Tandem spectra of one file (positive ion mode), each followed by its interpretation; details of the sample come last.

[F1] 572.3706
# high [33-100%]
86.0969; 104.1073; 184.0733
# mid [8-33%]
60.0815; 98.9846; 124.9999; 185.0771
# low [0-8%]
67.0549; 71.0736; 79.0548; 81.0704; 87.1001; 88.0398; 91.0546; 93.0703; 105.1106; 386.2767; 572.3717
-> Lipid LPC 22:4 (C30H54NO7P, [M+H]+); chains and positions are not fixed. Confidence 0.95. Retention time: 2.9 min.
Assigned peaks: 572.3717 C30H55NO7P+ precursor; 184.0733 C5H15NO4P+; 124.9999 C2H6O4P+; 104.1073 C5H14NO+; 98.9846 H4O4P+; 93.0703 C7H9+; 91.0546 C7H7+; 88.0398 C3H6NO2+; 86.0969 C5H12N+; 81.0704 C6H9+; 79.0548 C6H7+; 67.0549 C5H7+; 60.0815 C3H10N+

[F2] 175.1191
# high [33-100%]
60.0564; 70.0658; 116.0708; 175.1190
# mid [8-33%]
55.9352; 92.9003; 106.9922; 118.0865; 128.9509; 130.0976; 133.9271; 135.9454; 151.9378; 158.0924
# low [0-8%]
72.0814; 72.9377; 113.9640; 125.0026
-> Composition C6H15N4O2+; not identified further. Likely class: Carboxylic acids and derivatives. Possibly formed in the source. Confidence 1.00. Retention time: 0.6 min.
Assigned peaks: 175.1190 C6H15N4O2+ precursor; 158.0924 C6H12N3O2+; 130.0976 C5H12N3O+; 118.0865 C5H12NO2+; 116.0708 C5H10NO2+; 72.0814 C4H10N+; 70.0658 C4H8N+

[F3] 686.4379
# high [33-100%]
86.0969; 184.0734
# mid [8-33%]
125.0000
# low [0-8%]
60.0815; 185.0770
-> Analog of PC 28:3;O3; mass difference -34.0055, -H2O2. Likely C36H64NO9P, observed as [M+H]+. The scaffold is a hypothesis. Retention time: 3.0 min.
Assigned peaks: 184.0734 C5H15NO4P+; 125.0000 C2H6O4P+; 86.0969 C5H12N+

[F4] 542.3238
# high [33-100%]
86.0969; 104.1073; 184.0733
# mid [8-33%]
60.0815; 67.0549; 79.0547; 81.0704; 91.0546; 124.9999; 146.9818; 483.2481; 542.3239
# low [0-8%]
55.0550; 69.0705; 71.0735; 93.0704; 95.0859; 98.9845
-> Composition C28H49NO7P+; not identified further. Likely class: Glycerophospholipids. Confidence 1.00. Retention time: 2.8 min.
Assigned peaks: 542.3239 C28H49NO7P+ precursor; 184.0733 C5H15NO4P+; 124.9999 C2H6O4P+; 104.1073 C5H14NO+; 98.9845 H4O4P+; 95.0859 C7H11+; 93.0704 C7H9+; 91.0546 C7H7+; 86.0969 C5H12N+; 81.0704 C6H9+; 79.0547 C6H7+; 69.0705 C5H9+; 67.0549 C5H7+; 60.0815 C3H10N+; 55.0550 C4H7+

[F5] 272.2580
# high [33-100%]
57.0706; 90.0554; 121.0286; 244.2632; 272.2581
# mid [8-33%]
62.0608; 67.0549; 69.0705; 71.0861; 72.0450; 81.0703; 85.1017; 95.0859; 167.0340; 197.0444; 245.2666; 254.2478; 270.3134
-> Composition C16H34NO2+; not identified further. Confidence 1.00. Retention time: 3.0 min.
Assigned peaks: 272.2581 C16H34NO2+ precursor; 254.2478 C16H32NO+; 95.0859 C7H11+; 90.0554 C3H8NO2+; 85.1017 C6H13+; 81.0703 C6H9+; 72.0450 C3H6NO+; 71.0861 C5H11+; 69.0705 C5H9+; 67.0549 C5H7+; 62.0608 C2H8NO+; 57.0706 C4H9+

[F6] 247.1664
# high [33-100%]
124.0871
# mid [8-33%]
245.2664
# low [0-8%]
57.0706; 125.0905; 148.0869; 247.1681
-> Composition C12H19N6+; not identified further. Confidence 0.92. Retention time: 3.1 min.
Assigned peaks: 247.1681 C12H19N6+ precursor; 148.0869 C8H10N3+; 124.0871 C6H10N3+; 57.0706 C4H9+

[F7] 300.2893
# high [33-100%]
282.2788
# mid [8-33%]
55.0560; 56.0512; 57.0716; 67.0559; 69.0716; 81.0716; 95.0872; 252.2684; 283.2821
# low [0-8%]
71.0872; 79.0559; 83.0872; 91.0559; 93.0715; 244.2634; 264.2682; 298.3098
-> Likely formula C18H37NO2 ([M+H]+, ion C18H38NO2+). Confidence 0.94. Retention time: 2.8 min.
Assigned peaks: 282.2788 C18H36NO+; 252.2684 C17H34N+; 244.2634 C15H34NO+

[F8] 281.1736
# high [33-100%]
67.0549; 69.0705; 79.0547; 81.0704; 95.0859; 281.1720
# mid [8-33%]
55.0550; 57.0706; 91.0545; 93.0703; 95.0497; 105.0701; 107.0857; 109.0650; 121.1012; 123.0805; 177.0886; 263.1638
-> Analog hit: Sterebin A | CC(=O)C=CC1C(C)(O)C(O)C(O)C2C(C)(C)CCCC21C | [M+H]+ | delta -30.0470 | -C2H6. Ion C16H25O4+, neutral C16H24O4. The formula is firmer than the structure. Retention time: 2.5 min.
Assigned peaks: 123.0805 C8H11O+; 121.1012 C9H13+; 109.0650 C7H9O+; 107.0857 C8H11+; 105.0701 C8H9+; 95.0859 C7H11+; 95.0497 C6H7O+; 93.0703 C7H9+; 91.0545 C7H7+; 81.0704 C6H9+; 79.0547 C6H7+; 69.0705 C5H9+; 67.0549 C5H7+; 57.0706 C4H9+; 55.0550 C4H7+

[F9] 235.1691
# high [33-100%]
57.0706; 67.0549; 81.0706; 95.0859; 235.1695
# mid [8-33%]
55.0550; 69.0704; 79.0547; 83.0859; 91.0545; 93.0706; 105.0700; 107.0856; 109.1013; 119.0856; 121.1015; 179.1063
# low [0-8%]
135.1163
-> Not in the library, but it fragments like b-Caryophyllene oxide (C=C1CCC2OC2(C)CCC2C1CC2(C)C) offset by +13.9793 = +O -H2. That gives C15H22O2 ([M+H]+). Likely change: CH2 oxidized to a carbonyl. The link is tentative. Retention time: 0.1 min.
Assigned peaks: 235.1695 C15H23O2+ precursor; 179.1063 C11H15O2+; 121.1015 C9H13+; 119.0856 C9H11+; 109.1013 C8H13+; 107.0856 C8H11+; 105.0700 C8H9+; 95.0859 C7H11+; 93.0706 C7H9+; 91.0545 C7H7+; 83.0859 C6H11+; 81.0706 C6H9+; 79.0547 C6H7+; 69.0704 C5H9+; 67.0549 C5H7+; 57.0706 C4H9+; 55.0550 C4H7+

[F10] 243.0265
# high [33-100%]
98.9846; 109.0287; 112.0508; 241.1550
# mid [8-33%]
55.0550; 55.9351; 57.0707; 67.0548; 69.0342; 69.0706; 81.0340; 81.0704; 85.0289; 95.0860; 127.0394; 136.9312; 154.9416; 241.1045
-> Composition C6H12O8P+; not identified further. This ion alone may not settle the call. Confidence 0.97. Retention time: 0.7 min.
Assigned peaks: 127.0394 C6H7O3+; 109.0287 C6H5O2+; 98.9846 H4O4P+; 85.0289 C4H5O2+; 81.0340 C5H5O+; 69.0706 C5H9+; 69.0342 C4H5O+; 67.0548 C5H7+; 57.0707 C4H9+; 55.0550 C4H7+

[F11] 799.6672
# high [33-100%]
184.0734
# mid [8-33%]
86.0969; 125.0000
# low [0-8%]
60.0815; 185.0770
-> [M+H]+ of SM 41:2;O2, C46H91N2O6P (rule-based lipid annotation). Only the total of carbons and double bonds is known. Retention time: 4.0 min.
Assigned peaks: 184.0734 C5H15NO4P+; 125.0000 C2H6O4P+; 86.0969 C5H12N+; 60.0815 C3H10N+

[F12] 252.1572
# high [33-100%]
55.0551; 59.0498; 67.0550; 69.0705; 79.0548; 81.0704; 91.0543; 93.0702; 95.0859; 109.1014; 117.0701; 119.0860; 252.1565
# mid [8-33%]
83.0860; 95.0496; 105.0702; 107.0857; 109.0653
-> Composition C12H23NNaO3+; not identified further. This ion alone may not settle the call. Confidence 0.93. Retention time: 2.5 min.
Assigned peaks: 252.1565 C12H23NNaO3+ precursor; 119.0860 C9H11+; 117.0701 C9H9+; 109.1014 C8H13+; 109.0653 C7H9O+; 107.0857 C8H11+; 105.0702 C8H9+; 95.0859 C7H11+; 95.0496 C6H7O+; 93.0702 C7H9+; 91.0543 C7H7+; 83.0860 C6H11+; 81.0704 C6H9+; 79.0548 C6H7+; 69.0705 C5H9+; 67.0550 C5H7+; 59.0498 C3H7O+; 55.0551 C4H7+

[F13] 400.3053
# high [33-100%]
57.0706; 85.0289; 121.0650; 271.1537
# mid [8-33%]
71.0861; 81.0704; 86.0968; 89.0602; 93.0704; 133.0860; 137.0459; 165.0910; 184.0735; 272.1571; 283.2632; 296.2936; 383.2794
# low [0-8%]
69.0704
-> acylcarnitine; CAR 15:1;O; C22H41NO5; [M+H]+. The places of the oxygens and of any double bond are not determined. Retention time: 2.9 min.
Assigned peaks: 383.2794 C22H39O5+; 283.2632 C18H35O2+; 271.1537 C14H23O5+; 184.0735 C9H12O4+•; 165.0910 C10H13O2+; 137.0459 C4H9O5+; 121.0650 C8H9O+; 93.0704 C7H9+; 86.0968 C5H12N+; 85.0289 C4H5O2+; 81.0704 C6H9+; 71.0861 C5H11+; 69.0704 C5H9+; 57.0706 C4H9+

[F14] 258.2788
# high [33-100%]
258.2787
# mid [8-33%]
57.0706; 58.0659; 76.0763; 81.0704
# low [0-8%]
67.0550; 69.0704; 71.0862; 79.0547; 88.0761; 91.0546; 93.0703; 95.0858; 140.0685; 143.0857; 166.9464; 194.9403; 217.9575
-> Tentative composition C16H36NO+. Confidence 0.88. Retention time: 2.7 min.
Assigned peaks: 258.2787 C16H36NO+ precursor; 95.0858 C7H11+; 88.0761 C4H10NO+; 81.0704 C6H9+; 76.0763 C3H10NO+; 71.0862 C5H11+; 69.0704 C5H9+; 67.0550 C5H7+; 58.0659 C3H8N+; 57.0706 C4H9+

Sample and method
Source: Mus musculus
Mass spectrometer: Q Exactive
Sample metadata: latitude and longitude as deposited: 35.19 N, 97.44 W; extract: methanol-water (1:1); material: heart slices; method: C8 column, positive mode, Q Exactive
Study: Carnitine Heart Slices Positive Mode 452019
